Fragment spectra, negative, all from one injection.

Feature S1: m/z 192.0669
MZ:61.9882 | int:1
MZ:102.9334 | int:1
MZ:148.0767 | int:46 | id:C9H10NO- (CO2 lost)
MZ:164.8955 | int:1
MZ:192.0666 | int:100 | id:precursor
-> The ion is C10H10NO3-. Energy setting: 15.

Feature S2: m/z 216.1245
MZ:79.9571 | int:2
MZ:130.0872 | int:11 | id:C6H12NO2- (C4H6O2 lost)
MZ:137.0606 | int:2 | id:C8H9O2- (C2H9NO2 lost)
MZ:144.9454 | int:3
MZ:172.0978 | int:26 | id:C8H14NO3- (C2H4O lost)
MZ:198.1135 | int:1
MZ:216.1241 | int:100 | id:precursor
-> The ion is C10H18NO4-. Energy setting: 10.

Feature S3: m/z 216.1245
MZ:79.9573 | int:16
MZ:80.9650 | int:2
MZ:125.8730 | int:2
MZ:128.1080 | int:4 | id:C7H14NO- (C3H4O3 lost)
MZ:130.0873 | int:75 | id:C6H12NO2- (C4H6O2 lost)
MZ:137.0243 | int:2
MZ:137.0607 | int:24 | id:C8H9O2- (C2H9NO2 lost)
MZ:144.9455 | int:9
MZ:172.0979 | int:81 | id:C8H14NO3- (C2H4O lost)
MZ:198.1136 | int:4 | id:C10H16NO3- (H2O lost)
MZ:216.1241 | int:100 | id:precursor
-> The ion is C10H18NO4-. Energy setting: 15.

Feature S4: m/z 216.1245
MZ:79.9572 | int:21
MZ:122.0372 | int:15 | id:C7H6O2-•
MZ:128.1080 | int:7 | id:C7H14NO- (C3H4O3 lost)
MZ:130.0872 | int:100 | id:C6H12NO2- (C4H6O2 lost)
MZ:137.0607 | int:41 | id:C8H9O2- (C2H9NO2 lost)
MZ:144.9455 | int:3
MZ:172.0979 | int:17 | id:C8H14NO3- (C2H4O lost)
MZ:216.1237 | int:4 | id:precursor
-> The ion is C10H18NO4-. Energy setting: 25.

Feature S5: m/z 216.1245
MZ:58.0297 | int:4
MZ:79.9572 | int:19
MZ:122.0372 | int:57 | id:C7H6O2-•
MZ:128.1080 | int:4
MZ:130.0872 | int:100 | id:C6H12NO2- (C4H6O2 lost)
MZ:137.0606 | int:12 | id:C8H9O2- (C2H9NO2 lost)
-> The ion is C10H18NO4-. Energy setting: 40.

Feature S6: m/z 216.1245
MZ:79.9572 | int:15
MZ:122.0372 | int:21 | id:C7H6O2-•
MZ:128.1079 | int:7 | id:C7H14NO- (C3H4O3 lost)
MZ:130.0872 | int:100 | id:C6H12NO2- (C4H6O2 lost)
MZ:137.0607 | int:23 | id:C8H9O2- (C2H9NO2 lost)
MZ:144.9454 | int:2
MZ:172.0978 | int:6 | id:C8H14NO3- (C2H4O lost)
-> The ion is C10H18NO4-. Energy setting: 30.

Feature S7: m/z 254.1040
MZ:79.9571 | int:2
MZ:94.0297 | int:73 | id:C5H4NO- (C7H12O4 lost)
MZ:96.0453 | int:4 | id:C5H6NO- (C7H10O4 lost)
MZ:114.0194 | int:2
MZ:124.0403 | int:100 | id:C6H6NO2- (C6H10O3 lost)
MZ:129.0556 | int:8 | id:C6H9O3- (C6H7NO2 lost)
MZ:139.0875 | int:2
MZ:158.9511 | int:4
MZ:160.0767 | int:2
MZ:174.0560 | int:6 | id:C10H8NO2- (C2H8O3 lost)
MZ:175.0399 | int:5 | id:C10H7O3- (C2H9NO2 lost)
MZ:178.0873 | int:24 | id:C10H12NO2- (C2H4O3 lost)
MZ:224.0931 | int:4 | id:C11H14NO4- (CH2O lost)
MZ:254.1038 | int:52 | id:precursor
-> The ion is C12H16NO5-. Energy setting: 30.

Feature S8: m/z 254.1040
MZ:66.0348 | int:4 | id:C4H4N- (C8H12O5 lost)
MZ:94.0297 | int:100 | id:C5H4NO- (C7H12O4 lost)
MZ:96.0453 | int:4 | id:C5H6NO- (C7H10O4 lost)
MZ:124.0402 | int:49 | id:C6H6NO2- (C6H10O3 lost)
MZ:158.9510 | int:2
MZ:174.0560 | int:3
MZ:175.0399 | int:2
MZ:178.0873 | int:4
MZ:254.1039 | int:2 | id:precursor
-> The ion is C12H16NO5-. Energy setting: 40.

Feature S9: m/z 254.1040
MZ:114.0194 | int:1 | id:C4H4NO3- (C8H12O2 lost)
MZ:124.0403 | int:3 | id:C6H6NO2- (C6H10O3 lost)
MZ:158.9508 | int:1
MZ:165.9999 | int:1
MZ:178.0872 | int:1 | id:C10H12NO2- (C2H4O3 lost)
MZ:187.0070 | int:1
MZ:254.1035 | int:100 | id:precursor
-> The ion is C12H16NO5-. Energy setting: 15.

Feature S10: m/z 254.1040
MZ:94.0297 | int:23 | id:C5H4NO- (C7H12O4 lost)
MZ:96.0451 | int:1
MZ:114.0194 | int:2
MZ:124.0403 | int:57 | id:C6H6NO2- (C6H10O3 lost)
MZ:129.0556 | int:6 | id:C6H9O3- (C6H7NO2 lost)
MZ:158.9510 | int:3
MZ:174.0559 | int:3 | id:C10H8NO2- (C2H8O3 lost)
MZ:175.0398 | int:2
MZ:178.0873 | int:17 | id:C10H12NO2- (C2H4O3 lost)
MZ:187.0070 | int:2
MZ:195.0614 | int:1
MZ:208.0978 | int:3 | id:C11H14NO3- (CH2O2 lost)
MZ:224.0928 | int:3 | id:C11H14NO4- (CH2O lost)
MZ:254.1035 | int:100 | id:precursor
-> The ion is C12H16NO5-. Energy setting: 25.

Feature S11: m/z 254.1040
MZ:94.0296 | int:3 | id:C5H4NO- (C7H12O4 lost)
MZ:114.0194 | int:1 | id:C4H4NO3- (C8H12O2 lost)
MZ:124.0402 | int:16 | id:C6H6NO2- (C6H10O3 lost)
MZ:129.0555 | int:2 | id:C6H9O3- (C6H7NO2 lost)
MZ:158.9509 | int:1
MZ:165.9998 | int:1
MZ:174.0559 | int:1 | id:C10H8NO2- (C2H8O3 lost)
MZ:175.0398 | int:1 | id:C10H7O3- (C2H9NO2 lost)
MZ:178.0873 | int:4 | id:C10H12NO2- (C2H4O3 lost)
MZ:187.0069 | int:1
MZ:208.0979 | int:1 | id:C11H14NO3- (CH2O2 lost)
MZ:224.0930 | int:1 | id:C11H14NO4- (CH2O lost)
MZ:234.9327 | int:1
MZ:254.1035 | int:100 | id:precursor
-> The ion is C12H16NO5-. Energy setting: 20.

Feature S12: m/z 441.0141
MZ:59.0134 | int:15 | id:C2H3O2-
MZ:78.9590 | int:25 | id:CClO2-
MZ:85.0290 | int:17 | id:C4H5O2-
MZ:113.0243 | int:71 | id:C5H5O3-
MZ:128.0352 | int:23
MZ:174.9561 | int:100 | id:C3H5Cl2O4-
MZ:193.0351 | int:15 | id:C6H9O7-
MZ:220.0614 | int:20
MZ:227.1037 | int:48
MZ:265.0713 | int:14
MZ:265.0849 | int:16 | id:C11H18ClO5- (C2H2Cl2O5 lost)
MZ:265.1060 | int:98
MZ:304.9139 | int:39
MZ:334.1741 | int:25
-> The ion is C13H20Cl3O10-. Energy setting: 30.

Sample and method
Source given for the study: Homo sapiens
Study: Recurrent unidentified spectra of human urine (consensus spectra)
